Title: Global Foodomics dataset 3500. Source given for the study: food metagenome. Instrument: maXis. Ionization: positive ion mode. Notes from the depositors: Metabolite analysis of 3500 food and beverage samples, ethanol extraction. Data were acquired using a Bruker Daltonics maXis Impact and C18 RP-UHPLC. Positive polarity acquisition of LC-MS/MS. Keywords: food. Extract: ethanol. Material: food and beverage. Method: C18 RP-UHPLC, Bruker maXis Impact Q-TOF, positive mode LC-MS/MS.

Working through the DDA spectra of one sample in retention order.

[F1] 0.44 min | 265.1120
#1 81.0449|0.05 <C4H5N2+ (loss of C8H12N2OS)>
#2 113.0310|0.04
#3 120.0684|0.02
#4 122.0713|1.00 <C6H8N3+ (loss of C6H9NOS)>
#5 123.0695|0.08
#6 132.0691|0.03
#7 136.0620|0.40
#8 144.0487|0.38 <C6H10NOS+ (loss of C6H7N3)>
#9 199.0974|0.03
#10 263.0917|0.03
The ion is C12H17N4OS+. Estimated probability 1.00.

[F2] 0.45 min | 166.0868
#1 77.0392|0.04
#2 79.0553|0.04 <C6H7+ from *c1ccccc1>
#3 91.0549|0.06 <C7H7+ benzyl/tropylium>
#4 93.0701|0.06 <C7H9+ from *Cc1ccccc1>
#5 95.0493|0.04 <C6H7O+ (loss of C3H5NO)>
#6 103.0548|0.70 <C8H7+ (loss of CH5NO2)>
#7 104.0585|0.06
#8 105.0452|0.11
#9 120.0812|1.00 <C8H10N+ phenylalanine immonium>
#10 121.0837|0.09
[M+H]+, C9H11NO2, NC(Cc1ccccc1)C(=O)O, Phenylalanine [level 2]

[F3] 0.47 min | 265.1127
#1 81.0459|0.05 <C4H5N2+ (loss of C8H12N2OS)>
#2 122.0717|1.00 <C6H8N3+ from *Cc1cnc(C)[nH]c1=N>
#3 123.0759|0.11
#4 136.0612|0.15
#5 144.0482|0.41 <C6H10NOS+ (loss of C6H7N3)>
#6 145.0515|0.04
#7 146.0427|0.05
#8 167.0959|0.05
#9 179.1147|0.03
#10 263.0950|0.04
[M]+, C12H17N4OS, c1(C[n+]2csc(CCO)c2C)cnc(C)[nH]c1=N, Thiamine [level 2]

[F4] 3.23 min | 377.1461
#1 172.0878|0.14 <C10H10N3+>
#2 198.0671|0.03 <C11H8N3O+ (loss of C6H13NO5)>
#3 200.0824|0.06 <C11H10N3O+ (loss of C6H11NO5)>
#4 216.0772|0.11
#5 243.0877|1.00
#6 244.0903|0.13
#7 359.1370|0.05 <C17H19N4O5+ (loss of H2O)>
#8 377.1458|0.36 <C17H21N4O6+ precursor>
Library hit: Riboflavin; C17H20N4O6; [M+H]+; Cc1cc2nc3c(O)nc(=O)nc-3n(CC(O)C(O)C(O)CO)c2cc1C. Compound class: Organoheterocyclic compounds / Pteridines and derivatives.

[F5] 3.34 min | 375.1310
#1 172.0870|0.13 <C10H10N3+>
#2 200.0834|0.04
#3 213.0896|0.05
#4 214.0954|0.03
#5 216.0775|0.09 <C11H10N3O2+ (loss of C6H9NO4)>
#6 243.0883|1.00 <C12H11N4O2+ (loss of C5H8O4)>
#7 244.0916|0.15
#8 285.0987|0.06 <C14H13N4O3+ (loss of C3H6O3)>
#9 357.1221|0.21 <C17H17N4O5+ (loss of H2O)>
#10 375.1311|0.26 <C17H19N4O6+ precursor>
Ion C17H19N4O6+, likely [M+H]+ of C17H18N4O6; structure open. Class: Pteridines and derivatives. Estimated probability 0.95.
Ranked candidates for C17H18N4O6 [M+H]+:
  Cc1cc2nc3c(=O)[nH]c(=O)nc-3n(CC(O)C(O)C(=O)CO)c2cc1C: 0.27
  Cc1cc2nc3c(=O)[nH]c(=O)nc-3n(CC3OC(O)C(O)C3O)c2cc1C: 0.06
  not listed: 0.67

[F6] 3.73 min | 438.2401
#1 147.0443|1.00 <C9H7O2+ coumaroyl acylium>
#2 148.0491|0.15
#3 204.1017|0.82 <C12H14NO2+ from *CCCNC(=O)C=Cc1ccc(O)cc1>
#4 205.1068|0.14
#5 221.1282|0.12 <C12H17N2O2+ from *NCCCNC(=O)C=Cc1ccc(O)cc1>
#6 275.1752|0.20 <C16H23N2O2+ (loss of C9H9NO2)>
#7 276.1809|0.12
#8 292.2023|0.57 <C16H26N3O2+ (loss of C9H6O2)>
#9 293.2056|0.15
#10 438.2429|0.14 <C25H32N3O4+ precursor>
Level 2: Dicoumaroyl Spermidine | C25H31N3O4 | [M+H]+ | c1cc(C=CC(=O)NCCCNCCCCNC(=O)C=Cc2ccc(O)cc2)ccc1O. Class: Benzenoids / Benzene and substituted derivatives.

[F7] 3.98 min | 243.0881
#1 130.0650|0.09 <C9H8N+ (loss of C3H3N3O2)>
#2 145.0769|0.18 <C9H9N2+ (loss of C3H2N2O2)>
#3 170.0710|0.22 <C10H8N3+ (loss of C2H3NO2)>
#4 172.0874|0.95 <C10H10N3+ (loss of C2HNO2)>
#5 173.0914|0.13
#6 198.0667|1.00 <C11H8N3O+ (loss of CH3NO)>
#7 199.0714|0.12
#8 200.0824|0.15 <C11H10N3O+ (loss of HNCO)>
#9 216.0775|0.76 <C11H10N3O2+ (loss of HCN)>
#10 243.0873|0.77 <C12H11N4O2+ precursor>
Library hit: lumichrome; C12H10N4O2; [M+H]+; Cc1cc2nc3nc(O)nc(O)c3nc2cc1C. Class: Organoheterocyclic compounds / Pteridines and derivatives.

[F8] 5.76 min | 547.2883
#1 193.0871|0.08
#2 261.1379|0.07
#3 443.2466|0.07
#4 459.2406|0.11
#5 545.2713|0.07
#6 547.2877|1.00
Unassigned.

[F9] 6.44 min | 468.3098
#1 86.0963|0.06 <C5H12N+>
#2 104.1084|0.15
#3 125.0005|0.09 <C2H6O4P+>
#4 184.0739|1.00 <C5H15NO4P+>
#5 185.0753|0.06
#6 202.0520|0.04
#7 265.0853|0.05
#8 285.2462|0.06
#9 450.3016|0.05 <C22H45NO6P+ (loss of H2O)>
#10 468.3120|0.16 <C22H47NO7P+ precursor>
Fragments are those of a lysophosphatidylcholine. Mass fits LPC 14:0, C22H46NO7P, as [M+H]+.

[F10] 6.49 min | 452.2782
#1 135.1167|0.15 <C10H15+>
#2 149.1343|0.06
#3 280.2647|0.09 <C18H34NO+ (loss of C3H9O6P)>
#4 311.1923|0.05
#5 311.2580|1.00 <C19H35O3+ (loss of C2H8NO4P)>
#6 312.2635|0.15
Fragments are those of a lysophosphatidylethanolamine. Mass fits LPE 16:1, C21H42NO7P, as [M+H]+.

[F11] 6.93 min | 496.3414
#1 124.9999|0.06 <C2H6O4P+>
#2 184.0746|1.00 <C5H15NO4P+>
#3 185.0779|0.06
#4 238.1675|0.03
#5 313.2736|0.06 <C19H37O3+ (loss of C5H14NO4P)>
#6 363.3039|0.08 <C20H44O3P+ (loss of C4H7NO4)>
#7 381.3184|0.17
#8 382.3232|0.06
#9 409.3104|0.11 <C21H46O5P+ (loss of C3H5NO2)>
#10 410.3154|0.05
The ion is C24H51NO7P+. Class: Glycerophospholipids. Estimated probability 0.99.

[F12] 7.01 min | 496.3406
#1 86.0976|0.03
#2 104.1077|0.19 <C5H14NO+>
#3 125.0002|0.07 <C2H6O4P+>
#4 184.0741|1.00 <C5H15NO4P+>
#5 185.0769|0.07
#6 258.1107|0.03
#7 313.2751|0.05 <C19H37O3+ (loss of C5H14NO4P)>
#8 478.3318|0.06 <C24H49NO6P+ (loss of H2O)>
#9 496.3412|0.25 <C24H51NO7P+ precursor>
Level 3: LPC 16:0 | C24H50NO7P | [M+H]+.

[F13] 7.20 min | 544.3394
#1 86.0978|0.05
#2 104.1074|0.27 <C5H14NO+>
#3 146.9824|0.17 <C2H5NaO4P+>
#4 339.2915|0.16 <C21H39O3+>
#5 340.2941|0.05
#6 475.2172|0.04
#7 485.2658|1.00 <C23H43NaO7P+ (loss of C3H9N)>
#8 486.2696|0.29
#9 504.3476|0.04 <C26H51NO6P+ (loss of HNaO)>
#10 544.3384|0.14 <C26H52NNaO7P+ precursor>
Ion C26H52NNaO7P+, likely [M+Na]+ of C26H52NO7P; structure open. Class: Glycerophospholipids. Estimated probability 0.99.

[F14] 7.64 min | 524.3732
#1 86.0974|0.03
#2 104.1079|0.19 <C5H14NO+>
#3 125.0005|0.06 <C2H6O4P+>
#4 184.0742|1.00 <C5H15NO4P+>
#5 185.0776|0.07
#6 258.1094|0.03
#7 341.3068|0.05 <C21H41O3+ (loss of C5H14NO4P)>
#8 506.3632|0.05 <C26H53NO6P+ (loss of H2O)>
#9 524.3729|0.32 <C26H55NO7P+ precursor>
[M+H]+ of LPC 18:0, C26H54NO7P (rule-based lipid annotation).

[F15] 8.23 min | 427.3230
#1 135.1161|0.33
#2 147.1182|0.30 <C11H15+>
#3 173.0973|0.62 <C12H13O+>
#4 191.1075|0.63 <C12H15O2+>
#5 199.1506|0.26
#6 239.1823|0.25
#7 267.1766|1.00 <C19H23O+ (loss of C9H20O2)>
#8 285.1877|0.37
#9 391.3017|0.38 <C28H39O+ (loss of 2 H2O)>
#10 409.3117|0.45 <C28H41O2+ (loss of H2O)>
The ion is C28H43O3+. Class: Steroids and steroid derivatives. Estimated probability 0.99.

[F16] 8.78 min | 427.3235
#1 133.1023|0.21 <C10H13+>
#2 145.1014|0.21 <C11H13+>
#3 147.0811|0.21 <C10H11O+>
#4 161.0970|0.27 <C11H13O+>
#5 165.0928|0.26
#6 171.0814|0.22 <C12H11O+>
#7 189.0923|0.40 <C12H13O2+>
#8 409.3124|1.00 <C28H41O2+ (loss of H2O)>
#9 410.3157|0.25
#10 413.3062|0.51 <C27H41O3+ (loss of CH2)>
The ion is C28H43O3+. Class: Steroids and steroid derivatives. Estimated probability 1.00.

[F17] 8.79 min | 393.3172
#1 197.1329|0.36 <C15H17+ (loss of C13H24O)>
#2 209.1329|0.81 <C16H17+ (loss of C12H24O)>
#3 223.1501|0.60 <C17H19+ (loss of C11H22O)>
#4 227.1434|0.62 <C16H19O+ (loss of C12H22)>
#5 241.1595|0.54 <C17H21O+ (loss of C11H20)>
#6 249.1648|0.68 <C19H21+ (loss of C9H20O)>
#7 251.1809|0.34 <C19H23+ (loss of C9H18O)>
#8 267.1752|1.00 <C19H23O+ (loss of C9H18)>
#9 305.2258|0.36
#10 375.3076|0.51 <C28H39+ (loss of H2O)>
Tentative composition C28H41O+. Estimated probability 0.80.

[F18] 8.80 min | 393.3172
#1 209.1339|1.00 <C16H17+ (loss of C12H24O)>
#2 211.1496|0.37 <C16H19+ (loss of C12H22O)>
#3 221.1335|0.53 <C17H17+ (loss of C11H24O)>
#4 223.1492|0.81 <C17H19+ (loss of C11H22O)>
#5 227.1434|0.90 <C16H19O+ (loss of C12H22)>
#6 241.1604|0.87 <C17H21O+ (loss of C11H20)>
#7 249.1650|0.90 <C19H21+ (loss of C9H20O)>
#8 267.1753|0.87 <C19H23O+ (loss of C9H18)>
#9 305.2278|0.43 <C23H29+ (loss of C5H12O)>
#10 375.3073|0.37 <C28H39+ (loss of H2O)>
Tentative composition C28H41O+. Estimated probability 0.80.

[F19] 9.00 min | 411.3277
#1 173.0971|1.00 <C12H13O+>
#2 174.1002|0.12
#3 175.1126|0.22 <C12H15O+>
#4 191.1078|0.98 <C12H15O2+>
#5 192.1112|0.13
#6 213.1285|0.07 <C15H17O+ (loss of C13H26O)>
#7 215.1446|0.08 <C15H19O+ (loss of C13H24O)>
#8 393.3173|0.18 <C28H41O+ (loss of H2O)>
#9 394.3217|0.07
#10 411.3276|0.11 <C28H43O2+ precursor>
The ion is C28H43O2+. Class: Steroids and steroid derivatives. Estimated probability 1.00.

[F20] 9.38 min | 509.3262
#1 177.0916|0.01
#2 355.2279|0.23 <C23H31O3+ (loss of C7H15NaO2)>
#3 356.2280|0.06
#4 357.2312|0.01
#5 373.2325|0.01
#6 463.2917|0.01
#7 509.3259|1.00 <C30H46NaO5+ precursor>
Ion C30H46NaO5+, likely [M+Na]+ of C30H46O5; structure open. Estimated probability 0.98.

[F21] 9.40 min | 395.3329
#1 157.1023|0.61 <C12H13+>
#2 171.1176|0.41 <C13H15+>
#3 185.1333|0.42 <C14H17+>
#4 197.1345|0.52
#5 199.1485|0.51 <C15H19+ (loss of C13H24O)>
#6 211.1490|1.00 <C16H19+ (loss of C12H24O)>
#7 213.1651|0.46 <C16H21+ (loss of C12H22O)>
#8 225.1642|0.44 <C17H21+ (loss of C11H22O)>
#9 251.1806|0.74 <C19H23+ (loss of C9H20O)>
#10 253.1958|0.60 <C19H25+ (loss of C9H18O)>
The ion is C28H43O+. Estimated probability 1.00.
Ranked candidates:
  Cerevisterol, CC(C)C(C)C=CC(C)C1CCC2C3=CC(O)C4(O)CC(O)CCC4(C)C3CCC21C as [M+H-2H2O]+: 0.18
  ergosta-5,7,22,24(28)-tetraen-3beta-ol, C=C(C=CC(C)C1CCC2C3=CC=C4CC(O)CCC4(C)C3CCC21C)C(C)C as [M+H]+: 0.14
  2beta,3beta,12alpha-trihydroxyergosta-7,22-diene, CC(C)C(C)C=CC(C)C1CCC2C3=CCC4CC(O)C(O)CC4(C)C3CC(O)C21C as [M+H-2H2O]+: 0.06
  not listed: 0.62

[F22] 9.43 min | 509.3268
#1 177.0914|0.01
#2 355.2260|0.32 <C21H32NaO3+ (loss of C9H14O2)>
#3 356.2290|0.08
#4 357.2305|0.01
#5 373.2342|0.01
#6 463.2788|0.01
#7 464.2872|0.01
#8 509.3267|1.00 <C30H46NaO5+ precursor>
Ion C30H46NaO5+, likely [M+Na]+ of C30H46O5; structure open. Class: Steroids and steroid derivatives. Estimated probability 0.98.

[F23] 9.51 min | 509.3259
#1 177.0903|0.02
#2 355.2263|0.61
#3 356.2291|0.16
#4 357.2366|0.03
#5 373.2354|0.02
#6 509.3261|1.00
Ion C30H46NaO5+, likely [M+Na]+ of C30H46O5; structure open. Class: Steroids and steroid derivatives. Estimated probability 0.98.

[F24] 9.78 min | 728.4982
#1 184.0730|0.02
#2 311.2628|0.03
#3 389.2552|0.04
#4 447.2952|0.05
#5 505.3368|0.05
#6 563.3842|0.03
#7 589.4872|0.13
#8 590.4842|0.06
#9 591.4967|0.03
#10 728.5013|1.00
No confident match or formula.

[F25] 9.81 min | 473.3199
#1 249.0679|0.21 <C13H14O3P+>
#2 250.0709|0.05
#3 305.1329|0.61 <C17H22O3P+ (loss of C12H24)>
#4 306.1328|0.12
#5 361.1951|1.00 <C21H30O3P+ (loss of C8H16)>
#6 362.1974|0.23
#7 363.2021|0.05
#8 417.2564|0.21 <C25H38O3P+ (loss of C4H8)>
#9 431.2967|0.08
#10 473.3194|0.06 <C29H46O3P+ precursor>
Ion C29H46O3P+, likely [M+H]+ of C29H45O3P; structure open. Class: Benzene and substituted derivatives. Estimated probability 0.94.
Ranked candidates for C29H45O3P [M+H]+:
  CC(C)(C)c1ccc(OP(C)(=O)Oc2ccc(C(C)(C)C)cc2C(C)(C)C)c(C(C)(C)C)c1: 0.25
  bis(2,4-ditert-butylphenyl) methyl phosphite, COP(Oc1ccc(C(C)(C)C)cc1C(C)(C)C)Oc1ccc(C(C)(C)C)cc1C(C)(C)C: 0.14
  Cc1cc(C(C)(C)C)c(OP(O)Oc2ccc(C(C)(C)C)cc2C(C)(C)C)c(C(C)(C)C)c1: 0.11
  not listed: 0.50

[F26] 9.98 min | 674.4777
#1 121.1019|0.04 <C9H13+>
#2 135.1175|0.04 <C10H15+>
#3 184.0745|0.47 <C5H15NO4P+>
#4 223.2066|0.05 <C15H27O+>
#5 237.2226|0.06 <C16H29O+>
#6 266.2484|0.05 <C17H32NO+>
#7 297.2440|0.03
#8 533.4581|1.00 <C34H61O4+ (loss of C2H8NO4P)>
#9 534.4620|0.40
#10 535.4652|0.07
The ion is C36H69NO8P+. Class: Glycerophospholipids. Estimated probability 0.99.

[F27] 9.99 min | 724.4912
#1 146.9826|1.00 <C2H5NaO4P+>
#2 184.0750|0.77 <C5H15NO4P+>
#3 411.1924|0.11 <C19H33NaO6P+>
#4 519.4421|0.52
#5 520.4451|0.18
#6 541.4249|0.60
#7 542.4290|0.26
#8 665.4158|0.78 <C35H63NaO8P+ (loss of C3H9N)>
#9 666.4214|0.34
#10 724.4911|0.78 <C38H72NNaO8P+ precursor>
Ion C38H72NNaO8P+, likely [M+Na]+ of C38H72NO8P; structure open. Class: Glycerophospholipids. Estimated probability 0.96.

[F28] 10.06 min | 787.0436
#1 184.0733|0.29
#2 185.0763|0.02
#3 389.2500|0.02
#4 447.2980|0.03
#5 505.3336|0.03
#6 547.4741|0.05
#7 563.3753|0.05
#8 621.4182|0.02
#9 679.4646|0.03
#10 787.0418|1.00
Unassigned.

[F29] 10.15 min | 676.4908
#1 135.1170|0.03
#2 184.0742|1.00 <C5H15NO4P+>
#3 185.0773|0.05
#4 266.2469|0.02
#5 533.4577|0.35 <C34H61O4+ (loss of C2H10NO4P)>
#6 534.4617|0.10
#7 676.4922|0.04 <C36H71NO8P+ precursor>
[M+H]+ of PC 28:1, C36H70NO8P (rule-based lipid annotation).

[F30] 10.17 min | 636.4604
#1 95.0878|0.04
#2 109.1021|0.04 <C8H13+>
#3 183.1758|0.11 <C12H23O+>
#4 226.2164|0.05 <C14H28NO+>
#5 239.2377|0.04
#6 257.2104|0.02
#7 313.2757|0.03
#8 495.4430|1.00 <C31H59O4+ (loss of C2H8NO4P)>
#9 496.4451|0.33
#10 497.4493|0.05
PE 28:0, C33H66NO8P, [M+H]+; phosphatidylethanolamine by its class-specific fragments.

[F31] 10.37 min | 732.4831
#1 135.1180|0.03
#2 184.0740|0.32
#3 185.0777|0.07
#4 219.2118|0.04
#5 237.2225|0.12 <C16H29O+>
#6 311.2596|0.11 <C19H35O3+>
#7 324.2552|0.09 <C19H34NO3+>
#8 547.4734|1.00 <C35H63O4+ (loss of C3H8NO6P)>
#9 548.4763|0.42
#10 549.4803|0.08
Fragments are those of a phosphatidylserine. Mass fits PS 32:2, C38H70NO10P, as [M+H]+.

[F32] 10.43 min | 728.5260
#1 121.1025|0.02
#2 125.0000|0.02
#3 184.0737|1.00 <C5H15NO4P+>
#4 185.0769|0.07
#5 237.2213|0.06 <C16H29O+>
#6 311.2589|0.06 <C19H35O3+>
#7 324.2532|0.05 <C19H34NO3+>
#8 547.4735|0.69 <C35H63O4+ (loss of C5H12NO4P)>
#9 548.4766|0.15
#10 728.5234|0.09 <C40H75NO8P+ precursor>
Lipid: PC 32:3 (C40H74NO8P, [M+H]+).

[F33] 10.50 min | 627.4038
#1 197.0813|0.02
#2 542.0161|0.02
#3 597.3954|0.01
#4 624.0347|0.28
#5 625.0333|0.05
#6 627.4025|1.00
No confident match or formula.

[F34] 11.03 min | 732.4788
#1 121.1016|0.06 <C9H13+>
#2 184.0733|0.08
#3 237.2228|0.12 <C16H29O+>
#4 311.2610|0.09
#5 324.2547|0.09 <C19H34NO3+>
#6 478.2359|0.06
#7 479.2835|0.05
#8 547.4725|1.00 <C35H63O4+ (loss of C3H8NO6P)>
#9 548.4781|0.37
#10 549.4836|0.10
PS 32:2, C38H70NO10P, [M+H]+; phosphatidylserine by its class-specific fragments.

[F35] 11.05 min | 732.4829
#1 184.0745|0.09
#2 237.2243|0.13
#3 311.2621|0.16 <C22H33N+•>
#4 324.2516|0.12
#5 371.2237|0.26 <C23H31O4+>
#6 479.2791|0.58 <C23H44O8P+>
#7 480.2785|0.17
#8 547.4735|1.00 <C35H63O4+ (loss of C3H8NO6P)>
#9 548.4770|0.46
#10 549.4733|0.09 <C31H65O7+ (loss of C7H6NO3P)>
Fragments are those of a phosphatidylserine. Mass fits PS 32:2, C38H70NO10P, as [M+H]+.

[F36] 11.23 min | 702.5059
#1 184.0742|0.06 <C5H15NO4P+>
#2 237.2226|0.06 <C16H29O+>
#3 251.2374|0.05 <C17H31O+>
#4 449.3067|0.06 <C23H46O6P+>
#5 547.4724|0.06 <C35H63O4+ (loss of C3H10NO4P)>
#6 561.4896|1.00 <C36H65O4+ (loss of C2H8NO4P)>
#7 562.4928|0.46
#8 563.4984|0.08
#9 628.7609|0.05
#10 699.4890|0.06
The ion is C38H73NO8P+. Class: Glycerophospholipids. Estimated probability 1.00.

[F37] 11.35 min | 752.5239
#1 146.9823|0.94 <C2H5NaO4P+>
#2 184.0745|0.14
#3 439.2245|0.09 <C21H37NaO6P+>
#4 547.4731|0.44
#5 548.4756|0.17
#6 569.4552|0.69
#7 570.4611|0.23
#8 693.4467|0.68 <C37H67NaO8P+ (loss of C3H9N)>
#9 694.4509|0.28
#10 752.5213|1.00 <C40H76NNaO8P+ precursor>
Ion C40H76NNaO8P+, likely [M+Na]+ of C40H76NO8P; structure open. Class: Glycerophospholipids. Estimated probability 0.93.

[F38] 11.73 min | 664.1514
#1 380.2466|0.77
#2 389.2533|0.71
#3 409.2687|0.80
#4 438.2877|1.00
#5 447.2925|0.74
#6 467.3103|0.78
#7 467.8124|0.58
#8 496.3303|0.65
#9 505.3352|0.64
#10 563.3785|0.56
No confident match or formula.
